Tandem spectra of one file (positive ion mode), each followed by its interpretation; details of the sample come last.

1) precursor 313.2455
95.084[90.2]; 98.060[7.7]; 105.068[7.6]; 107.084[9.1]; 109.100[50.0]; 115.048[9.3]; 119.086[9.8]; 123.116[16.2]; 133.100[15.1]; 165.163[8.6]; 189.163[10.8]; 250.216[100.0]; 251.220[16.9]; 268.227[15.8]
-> Best ion formula, uncertain: C17H33N2O3+. Retention time: 517 s.
Peak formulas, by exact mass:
- 268.227 C16H30NO2+ (loss of CH3NO)
- 250.216 C16H28NO+ (loss of CH5NO2)
- 189.163 C14H21+
- 165.163 C12H21+
- 133.100 C10H13+
- 123.116 C9H15+
- 119.086 C9H11+
- 115.048 C4H7N2O2+
- 109.100 C8H13+
- 107.084 C8H11+
- 105.068 C8H9+
- 98.060 C5H8NO+
- 95.084 C7H11+

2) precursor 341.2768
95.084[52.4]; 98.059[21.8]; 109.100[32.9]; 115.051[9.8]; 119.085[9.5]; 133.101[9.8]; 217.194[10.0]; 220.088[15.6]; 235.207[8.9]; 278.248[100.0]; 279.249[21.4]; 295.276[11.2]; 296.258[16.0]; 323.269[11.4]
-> Likely formula C19H36N2O3 ([M+H]+, ion C19H37N2O3+). Retention time: 585 s.
Peak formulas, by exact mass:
- 323.269 C19H35N2O2+ (loss of H2O)
- 296.258 C18H34NO2+ (loss of CH3NO)
- 295.276 C18H35N2O+ (loss of CH2O2)
- 278.248 C18H32NO+ (loss of CH5NO2)
- 235.207 C16H27O+
- 217.194 C16H25+
- 133.101 C10H13+
- 119.085 C9H11+
- 115.051 C4H7N2O2+
- 109.100 C8H13+
- 98.059 C5H8NO+
- 95.084 C7H11+

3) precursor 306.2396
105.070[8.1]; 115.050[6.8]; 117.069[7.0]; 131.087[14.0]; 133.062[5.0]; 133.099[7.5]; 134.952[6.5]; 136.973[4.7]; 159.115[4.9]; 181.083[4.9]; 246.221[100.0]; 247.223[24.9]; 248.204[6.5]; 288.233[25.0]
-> Composition C19H32NO2+; not identified further. Retention time: 588 s.
Peak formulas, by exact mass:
- 288.233 C19H30NO+ (loss of H2O)
- 246.221 C17H28N+ (loss of C2H4O2)
- 159.115 C12H15+
- 133.099 C10H13+
- 117.069 C9H9+
- 105.070 C8H9+

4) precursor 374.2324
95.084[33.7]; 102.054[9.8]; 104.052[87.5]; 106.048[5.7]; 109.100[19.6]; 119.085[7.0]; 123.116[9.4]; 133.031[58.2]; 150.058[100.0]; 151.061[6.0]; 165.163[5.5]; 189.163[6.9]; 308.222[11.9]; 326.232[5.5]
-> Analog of FA 13:1 amide of methionine; mass difference +30.0106, +CH2O. Ion C19H36NO4S+, neutral C19H35NO4S. Treat the relationship as a lead only. Retention time: 602 s.
Peak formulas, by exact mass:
- 326.232 C18H32NO4+ (loss of CH4S)
- 150.058 C5H12NO2S+
- 133.031 C5H9O2S+
- 109.100 C8H13+
- 106.048 C3H8NO3+
- 104.052 C4H10NS+
- 102.054 C4H8NO2+
- 95.084 C7H11+

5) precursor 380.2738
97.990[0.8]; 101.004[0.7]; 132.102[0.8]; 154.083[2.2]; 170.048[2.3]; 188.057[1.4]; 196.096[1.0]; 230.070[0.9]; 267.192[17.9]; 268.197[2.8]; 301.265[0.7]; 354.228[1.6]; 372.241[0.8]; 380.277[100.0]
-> Likely formula C20H39NO4 ([M+Na]+, ion C20H39NNaO4+). Class: Carboxylic acids and derivatives. Another ion of the same compound would help confirm this. Retention time: 656 s.
Peak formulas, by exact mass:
- 380.277 C20H39NNaO4+ precursor
- 154.083 C6H13NNaO2+
- 132.102 C6H14NO2+

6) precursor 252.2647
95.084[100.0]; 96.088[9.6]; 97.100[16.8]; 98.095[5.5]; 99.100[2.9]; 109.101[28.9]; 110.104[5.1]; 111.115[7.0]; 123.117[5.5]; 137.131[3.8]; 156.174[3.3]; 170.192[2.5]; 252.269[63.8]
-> Composition C17H34N+; not identified further. May be an in-source fragment. Retention time: 690 s.
Peak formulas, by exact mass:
- 252.269 C17H34N+ precursor
- 123.117 C9H15+
- 111.115 C8H15+
- 109.101 C8H13+
- 98.095 C6H12N+
- 97.100 C7H13+
- 95.084 C7H11+

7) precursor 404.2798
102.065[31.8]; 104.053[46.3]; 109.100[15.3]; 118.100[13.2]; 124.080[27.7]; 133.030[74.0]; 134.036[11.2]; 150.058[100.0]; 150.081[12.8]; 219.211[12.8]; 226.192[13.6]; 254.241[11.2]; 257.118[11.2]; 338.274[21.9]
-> Composition C21H42NO4S+; not identified further. Class: Carboxylic acids and derivatives. Retention time: 702 s.
Peak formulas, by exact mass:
- 219.211 C16H27+
- 150.058 C5H12NO2S+
- 133.030 C5H9O2S+
- 109.100 C8H13+
- 104.053 C4H10NS+

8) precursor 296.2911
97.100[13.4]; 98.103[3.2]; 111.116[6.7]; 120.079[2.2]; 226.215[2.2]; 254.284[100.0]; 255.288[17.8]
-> C19H38NO+ fits the precursor and fragments; [M+H]+ of C19H37NO. Structure not assigned. Retention time: 747 s.
Peak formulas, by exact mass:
- 254.284 C17H36N+ (loss of C2H2O)
- 111.116 C8H15+
- 97.100 C7H13+

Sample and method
Species: Photorhabdus or Xenorhabdus
MS platform: impact
Preparation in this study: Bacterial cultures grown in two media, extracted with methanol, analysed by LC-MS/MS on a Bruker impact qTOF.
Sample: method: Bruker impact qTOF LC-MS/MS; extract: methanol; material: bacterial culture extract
Dataset: PhotoXeno Thai screen
MassIVE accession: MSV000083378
